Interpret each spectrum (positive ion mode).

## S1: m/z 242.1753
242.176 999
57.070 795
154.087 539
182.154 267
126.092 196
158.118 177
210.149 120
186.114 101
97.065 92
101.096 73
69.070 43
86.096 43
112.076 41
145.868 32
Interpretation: Ion formula C13H24NO3+; adduct and structure open. Estimated probability 0.99. Observed at 5.0 min.
Peak formulas, by exact mass: 57.070: C4H9+ loss of C9H15NO3; 69.070: C5H9+ loss of C8H15NO3; 86.096: C5H12N+ loss of C8H12O3; 97.065: C6H9O+ loss of C7H15NO2; 101.096: C6H13O+ loss of C7H11NO2; 112.076: C6H10NO+ loss of C7H14O2; 126.092: C7H12NO+ loss of C6H12O2; 154.087: C8H12NO2+ loss of C5H12O; 158.118: C8H16NO2+ loss of C5H8O; 182.154: C11H20NO+ loss of C2H4O2; 186.114: C9H16NO3+ loss of C4H8; 210.149: C12H20NO2+ loss of CH4O; 242.176: C13H24NO3+ precursor

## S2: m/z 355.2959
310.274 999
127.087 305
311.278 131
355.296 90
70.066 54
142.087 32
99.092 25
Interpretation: Likely formula C20H38N2O3 ([M+H]+, ion C20H39N2O3+). Estimated probability 0.96. Observed at 5.1 min.
Ranked candidates for C20H38N2O3 [M+H]+: CCCCCCCCCCCCOC(=O)CCN1CCCC1C(N)=O (in silico) (0.12); none of these (0.88)
Peak formulas, by exact mass: 70.066: C4H8N+; 127.087: C6H11N2O+; 310.274: C19H36NO2+ loss of CH3NO; 355.296: C20H39N2O3+ precursor

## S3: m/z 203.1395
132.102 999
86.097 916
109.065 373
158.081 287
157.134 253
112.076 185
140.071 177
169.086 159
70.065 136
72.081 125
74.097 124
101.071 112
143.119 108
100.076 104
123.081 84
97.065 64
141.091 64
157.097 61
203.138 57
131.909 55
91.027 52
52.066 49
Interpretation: Likely formula C9H18N2O3 ([M+H]+, ion C9H19N2O3+). Class: Carboxylic acids and derivatives. Estimated probability 0.73. Observed at 0.6 min.
Ranked candidates for C9H18N2O3 [M+H]+: Ala-Ile, CCC(C)C(NC(=O)C(C)N)C(=O)O (0.06); Ala-Leu, CC(C)CC(NC(=O)C(C)N)C(=O)O (0.04); none of these (0.90)
Peak formulas, by exact mass: 70.065: C4H8N+ loss of C5H11NO3; 72.081: C4H10N+ loss of C5H9NO3; 74.097: C4H12N+ loss of C5H7NO3; 86.097: C5H12N+ loss of C4H7NO3; 97.065: C6H9O+ loss of C3H10N2O2; 100.076: C5H10NO+ loss of C4H9NO2; 101.071: C4H9N2O+ loss of C5H10O2; 109.065: C7H9O+ loss of C2H10N2O2; 112.076: C6H10NO+ loss of C3H9NO2; 123.081: C8H11O+ loss of CH8N2O2; 132.102: C6H14NO2+ loss of C3H5NO; 140.071: C7H10NO2+ loss of C2H9NO; 141.091: C8H13O2+ loss of CH6N2O; 143.119: C7H15N2O+ loss of C2H4O2; 157.097: C7H13N2O2+ loss of C2H6O; 157.134: C8H17N2O+ loss of CH2O2; 158.081: C7H12NO3+ loss of C2H7N; 203.138: C9H19N2O3+ precursor

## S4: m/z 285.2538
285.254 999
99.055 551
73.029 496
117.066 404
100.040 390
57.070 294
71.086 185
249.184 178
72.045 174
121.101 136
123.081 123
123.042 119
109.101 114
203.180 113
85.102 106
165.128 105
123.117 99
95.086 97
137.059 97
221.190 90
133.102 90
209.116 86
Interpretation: Ion formula C16H33N2O2+; adduct and structure open. This ion alone may not settle the call. Estimated probability 0.93. Observed at 5.1 min.
Peak formulas, by exact mass: 57.070: C4H9+; 71.086: C5H11+; 72.045: C3H6NO+; 73.029: C3H5O2+; 85.102: C6H13+; 95.086: C7H11+ loss of C9H22N2O2; 99.055: C4H7N2O+ loss of C12H26O; 100.040: C4H6NO2+ loss of C12H27N; 109.101: C8H13+ loss of C8H20N2O2; 117.066: C4H9N2O2+ loss of C12H24; 121.101: C9H13+ loss of C7H20N2O2; 123.081: C8H11O+ loss of C8H22N2O; 123.117: C9H15+ loss of C7H18N2O2; 133.102: C10H13+ loss of C6H20N2O2; 203.180: C15H23+ loss of CH10N2O2; 221.190: C15H25O+ loss of CH8N2O; 285.254: C16H33N2O2+ precursor

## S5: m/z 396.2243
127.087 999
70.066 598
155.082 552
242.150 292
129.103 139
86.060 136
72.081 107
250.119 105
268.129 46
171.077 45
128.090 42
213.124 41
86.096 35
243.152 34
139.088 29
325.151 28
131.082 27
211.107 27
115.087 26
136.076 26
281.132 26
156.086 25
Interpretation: Likely formula C18H29N5O5 ([M+H]+, ion C18H30N5O5+). Class: Carboxylic acids and derivatives. Estimated probability 0.95. Observed at 0.7 min.
Ranked candidates for C18H29N5O5 [M+H]+: NCC(=O)N1CCCC1C(=O)N1CC(O)CC1C(=O)NCC(=O)N1CCCC1 (in silico) (0.15); none of these (0.85)
Peak formulas, by exact mass: 70.066: C4H8N+; 72.081: C4H10N+; 86.060: C4H8NO+; 127.087: C6H11N2O+; 129.103: C6H13N2O+; 155.082: C7H11N2O2+; 171.077: C7H11N2O3+; 213.124: C10H17N2O3+ loss of C8H13N3O2; 242.150: C11H20N3O3+ loss of C7H10N2O2; 250.119: C12H16N3O3+ loss of C6H14N2O2; 268.129: C12H18N3O4+ loss of C6H12N2O

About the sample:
Sample origin: Homo sapiens
Instrument: Q Exactive
Sample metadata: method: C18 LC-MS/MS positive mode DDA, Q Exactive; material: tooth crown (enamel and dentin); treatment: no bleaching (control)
Project: phase 3 300 human teeth samples
